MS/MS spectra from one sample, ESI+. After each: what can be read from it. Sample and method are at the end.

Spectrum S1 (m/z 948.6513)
159.0902:14 207.0348:13 211.8881:17 319.2458:14 337.2694:14[C16H37N2O5+] 353.2341:28[C20H33O5+] 385.1740:13[C18H27NO8+•] 393.8440:13 412.2851:19[C26H38NO3+] 430.2999:36[C29H38N2O+•] 431.3013:13 433.7588:17 448.3045:41 448.3485:13 449.3036:16 466.3215:100[C32H40N3+] 467.3170:27[C30H43O4+] 468.3232:15 488.2991:42 610.1287:13 730.6734:14 931.6200:17
Interpretation: Ion formula C52H90N3O12+; adduct and structure open. Another ion of the same compound would help confirm this. RT 301 s.

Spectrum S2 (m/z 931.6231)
101.0706:8[C4H9N2O+] 195.1047:11[C14H13N+•] 201.1340:9 338.2668:9 352.1453:10 353.2185:8[C16H33O8+] 412.2834:77 413.2872:22 430.2961:73[C26H40NO4+] 431.2992:27 432.2952:9[C22H42NO7+] 448.3075:52[C26H42NO5+] 449.3121:11 466.3183:100[C26H44NO6+] 467.3227:13 468.1942:9 468.3142:9 470.0025:9 504.2651:26 505.2755:10 533.1196:8 676.2225:11
Interpretation: Ion formula C52H87N2O12+; adduct and structure open. RT 302 s.

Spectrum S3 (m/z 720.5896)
124.9944:7 132.0312:7 149.0835:9 184.0724:100[C9H12O4+•] 190.0430:7 209.1154:6 247.1633:7 278.9937:7 279.1630:7 299.2019:9[C20H27O2+] 313.1451:7 322.2542:11[C23H32N+] 346.8574:8 349.2406:12 350.2638:9 367.3158:8 392.3164:14[C24H42NO3+] 393.2724:8 421.2310:8 423.3097:7 482.5395:7 718.5756:9
Interpretation: ether phosphatidylcholine; PC O-32:0; C40H82NO7P; [M+H]+. Only the total of carbons and double bonds is known. RT 478 s.

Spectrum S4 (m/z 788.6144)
184.0734:100[C5H15NO4P+] 185.0755:8 279.1899:3 352.2811:3 605.5505:38[C39H73O4+ (C5H14NO4P lost)] 606.5539:18 788.6169:13[precursor]
Interpretation: Level 3: PC 36:1 | C44H86NO8P | [M+H]+. RT 572 s.

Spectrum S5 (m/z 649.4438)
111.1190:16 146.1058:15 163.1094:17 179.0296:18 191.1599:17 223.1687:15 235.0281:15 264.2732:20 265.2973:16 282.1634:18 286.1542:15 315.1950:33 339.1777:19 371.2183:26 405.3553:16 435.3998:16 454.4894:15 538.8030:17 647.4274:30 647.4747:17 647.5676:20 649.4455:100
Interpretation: Unassigned. RT 620 s.

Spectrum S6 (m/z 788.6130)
86.0947:3 91.0550:3 147.1140:4 184.0728:100[C5H15NO4P+] 185.0765:7 231.2126:3 335.2575:22[C21H35O3+] 336.2589:3 337.2736:4[C21H37O3+] 339.2845:3 605.5487:13[C39H73O4+ (C5H14NO4P lost)] 606.5543:9 613.4805:5[C32H70O8P+ (C12H17N lost)] 786.5897:4 788.6103:15[precursor]
Interpretation: Fragments are those of a phosphatidylcholine. Mass fits PC 36:1, C44H86NO8P, as [M+H]+. Sum composition; the individual chains are not resolved. RT 636 s.

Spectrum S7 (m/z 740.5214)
95.0841:10 133.1004:10 135.0037:12 186.1233:11 201.1063:11 250.1699:13 260.2102:10 262.2535:10[C18H32N+] 263.2399:12 306.2750:12 336.9819:10 375.3181:10 471.0989:11 478.3042:13 502.2251:10 514.4016:12[C29H57NO4P+] 597.4883:20 598.4839:12 599.5012:100 600.5049:45 602.5189:13 737.4965:10
Interpretation: [M+H]+ of PE 36:4, C41H74NO8P (rule-based lipid annotation). Only the total of carbons and double bonds is known. RT 703 s.

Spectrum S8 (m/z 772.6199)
86.0969:5[C5H12N+] 113.0597:5[C6H9O2+] 118.0878:6 179.1364:5 184.0745:100[C5H15NO4P+] 195.0052:5[C5H8O6P+] 301.1449:6[C18H21O4+] 301.2139:6 313.2722:10 325.2341:6 337.2629:7 425.1300:7 442.3385:5 456.3528:5 479.3451:6 500.2936:5 563.5506:5 564.5372:6[C36H70NO3+] 635.4734:6 708.8853:7 769.5767:13 772.6238:10[precursor]
Interpretation: ether phosphatidylcholine; PC O-36:2; C44H86NO7P; [M+H]+. RT 703 s.

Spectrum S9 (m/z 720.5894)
57.9822:13 99.1158:12 124.0893:10 175.1360:9 184.0726:100[C9H12O4+•] 184.1026:10 185.0262:10 185.0805:9[C9H13O4+] 227.1267:8 263.2293:9 288.3104:10 321.1668:8 324.1840:8 379.3912:8 432.2452:8 471.1541:9 572.9316:9 575.4925:12 576.4929:15 604.4517:8 605.4466:8 716.6002:8
Interpretation: Lipid: PC O-32:0 (C40H82NO7P, [M+H]+). RT 730 s.

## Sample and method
Species named by the depositors: Homo sapiens
Instrument: maXis
This injection: material: fermented food; food sample: FF5
Study: CF Sputum vs. Food
Accession: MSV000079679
